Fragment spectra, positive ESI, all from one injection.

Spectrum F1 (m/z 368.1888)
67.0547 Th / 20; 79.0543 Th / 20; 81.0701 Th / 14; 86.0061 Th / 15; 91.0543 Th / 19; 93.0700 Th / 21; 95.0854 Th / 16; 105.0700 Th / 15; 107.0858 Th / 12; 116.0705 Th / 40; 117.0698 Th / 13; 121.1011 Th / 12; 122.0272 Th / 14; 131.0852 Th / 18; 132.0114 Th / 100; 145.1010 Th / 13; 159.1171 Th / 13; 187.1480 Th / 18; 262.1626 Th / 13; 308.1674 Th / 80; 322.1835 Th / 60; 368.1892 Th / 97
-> Likely formula C19H29NO4S ([M+H]+, ion C19H30NO4S+). Observed at 4.6 min.
Fragment ions: 67.0547: C5H7+; 79.0543: C6H7+; 81.0701: C6H9+; 86.0061: C3H4NS+; 91.0543: C7H7+; 93.0700: C7H9+; 95.0854: C7H11+; 105.0700: C8H9+; 107.0858: C8H11+; 116.0705: C5H10NO2+; 117.0698: C9H9+; 121.1011: C9H13+; 122.0272: C3H8NO2S+; 131.0852: C10H11+; 132.0114: C4H6NO2S+; 145.1010: C11H13+; 159.1171: C12H15+; 187.1480: C14H19+; 262.1626: C16H24NS+; 308.1674: C17H26NO2S+; 322.1835: C18H28NO2S+; 368.1892: C19H30NO4S+ precursor

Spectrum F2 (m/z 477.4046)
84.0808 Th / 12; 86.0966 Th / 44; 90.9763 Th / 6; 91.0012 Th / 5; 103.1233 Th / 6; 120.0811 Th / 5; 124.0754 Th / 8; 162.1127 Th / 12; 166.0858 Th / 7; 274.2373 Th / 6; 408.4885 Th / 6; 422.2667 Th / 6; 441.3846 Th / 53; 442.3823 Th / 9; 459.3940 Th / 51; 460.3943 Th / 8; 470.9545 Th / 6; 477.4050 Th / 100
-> Likely formula C29H52N2O3 ([M+H]+, ion C29H53N2O3+). Class: Steroids and steroid derivatives. Observed at 4.6 min.
Ranked candidates for C29H52N2O3 [M+H]+: CC(CCC(=O)NCCCCCN)C1CCC2C3CC(O)C4CC(O)CCC4(C)C3CCC12C (in silico), p=0.10; CC(CCC(=O)NCCCN(C)C)C1CCC2C3CCC4CC(O)CCC4(C)C3CC(O)C12C, p=0.05; none of these, p=0.85
Fragment ions: 84.0808: C5H10N+; 86.0966: C5H12N+; 103.1233: C5H15N2+; 120.0811: C8H10N+; 124.0754: C7H10NO+; 162.1127: C7H16NO3+; 166.0858: C9H12NO2+; 274.2373: C15H32NO3+; 441.3846: C29H49N2O+; 459.3940: C29H51N2O2+; 477.4050: C29H53N2O3+ precursor

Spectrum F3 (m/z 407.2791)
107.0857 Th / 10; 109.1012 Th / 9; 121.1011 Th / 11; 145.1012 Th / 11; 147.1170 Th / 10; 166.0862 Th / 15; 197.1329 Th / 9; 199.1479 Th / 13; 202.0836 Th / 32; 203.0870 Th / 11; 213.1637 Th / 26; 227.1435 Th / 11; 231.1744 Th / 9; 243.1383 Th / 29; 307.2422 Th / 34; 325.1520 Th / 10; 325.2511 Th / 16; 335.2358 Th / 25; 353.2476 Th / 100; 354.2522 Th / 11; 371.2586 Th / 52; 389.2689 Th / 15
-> [M+H]+ of C24H38O5. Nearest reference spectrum 3-alpha-7-beta-12-keto, CC(CCC(=O)O)C1CCC2C3C(O)CC4CC(O)CCC4(C)C3CC(=O)C12C; the fit is partial, so an isomer is as likely. Observed at 4.6 min.
Fragment ions: 107.0857: C8H11+; 109.1012: C8H13+; 121.1011: C9H13+; 145.1012: C11H13+; 147.1170: C11H15+; 197.1329: C15H17+; 199.1479: C15H19+; 213.1637: C16H21+; 231.1744: C16H23O+; 307.2422: C23H31+; 335.2358: C24H31O+; 353.2476: C24H33O2+; 371.2586: C24H35O3+; 389.2689: C24H37O4+

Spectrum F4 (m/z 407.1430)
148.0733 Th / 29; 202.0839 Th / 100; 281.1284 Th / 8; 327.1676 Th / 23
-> Unknown. Observed at 4.7 min.

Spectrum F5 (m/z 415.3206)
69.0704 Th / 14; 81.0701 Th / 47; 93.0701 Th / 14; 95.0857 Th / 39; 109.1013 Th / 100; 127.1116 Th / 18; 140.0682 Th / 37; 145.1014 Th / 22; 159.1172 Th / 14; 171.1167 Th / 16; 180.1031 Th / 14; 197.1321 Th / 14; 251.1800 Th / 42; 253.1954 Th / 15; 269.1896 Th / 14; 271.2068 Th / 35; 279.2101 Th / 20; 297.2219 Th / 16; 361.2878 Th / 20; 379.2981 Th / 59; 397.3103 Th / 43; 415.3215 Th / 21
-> Precursor ion composition C27H43O3+; no structure assigned. Observed at 4.7 min.
Fragment ions: 69.0704: C5H9+; 81.0701: C6H9+; 93.0701: C7H9+; 95.0857: C7H11+; 109.1013: C8H13+; 127.1116: C8H15O+; 145.1014: C11H13+; 159.1172: C12H15+; 171.1167: C13H15+; 197.1321: C15H17+; 253.1954: C19H25+; 269.1896: C19H25O+; 271.2068: C19H27O+; 297.2219: C21H29O+; 361.2878: C27H37+; 379.2981: C27H39O+; 397.3103: C27H41O2+; 415.3215: C27H43O3+ precursor

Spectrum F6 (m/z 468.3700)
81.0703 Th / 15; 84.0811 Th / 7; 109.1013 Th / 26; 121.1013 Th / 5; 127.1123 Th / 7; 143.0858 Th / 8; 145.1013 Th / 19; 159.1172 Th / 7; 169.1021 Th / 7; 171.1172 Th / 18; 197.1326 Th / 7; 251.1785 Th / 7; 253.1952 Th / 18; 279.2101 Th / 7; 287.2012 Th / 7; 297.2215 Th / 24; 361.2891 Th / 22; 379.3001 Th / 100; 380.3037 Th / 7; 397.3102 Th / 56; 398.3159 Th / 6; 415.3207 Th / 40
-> Likely formula C27H46O5 ([M+NH4]+, ion C27H50NO5+). Observed at 4.8 min.
Fragment ions: 81.0703: C6H9+; 109.1013: C8H13+; 121.1013: C9H13+; 127.1123: C8H15O+; 143.0858: C11H11+; 145.1013: C11H13+; 159.1172: C12H15+; 169.1021: C13H13+; 171.1172: C13H15+; 197.1326: C15H17+; 251.1785: C19H23+; 253.1952: C19H25+; 379.3001: C27H39O+; 397.3102: C27H41O2+; 415.3207: C27H43O3+

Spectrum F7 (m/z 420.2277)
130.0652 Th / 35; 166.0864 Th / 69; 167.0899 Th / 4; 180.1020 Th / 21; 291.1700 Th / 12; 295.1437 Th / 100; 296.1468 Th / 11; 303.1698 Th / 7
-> Ion formula probably C25H30N3O3+. Observed at 4.8 min.
Fragment ions: 130.0652: C9H8N+; 166.0864: C9H12NO2+; 180.1020: C10H14NO2+; 291.1700: C16H23N2O3+; 295.1437: C18H19N2O2+; 303.1698: C17H23N2O3+

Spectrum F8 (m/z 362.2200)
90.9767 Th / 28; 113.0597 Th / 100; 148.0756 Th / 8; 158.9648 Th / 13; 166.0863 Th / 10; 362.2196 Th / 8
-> Not annotated. Observed at 4.8 min.

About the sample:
Organism: Homo sapiens
Acquired on: Q Exactive
Preparation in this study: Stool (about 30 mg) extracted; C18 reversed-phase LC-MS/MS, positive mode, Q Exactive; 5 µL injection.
Sample: clinical group: inflammatory bowel disease; method: C18 reversed-phase, positive mode, Q Exactive; material: feces
Project: SEED - Hyperbaric
Repository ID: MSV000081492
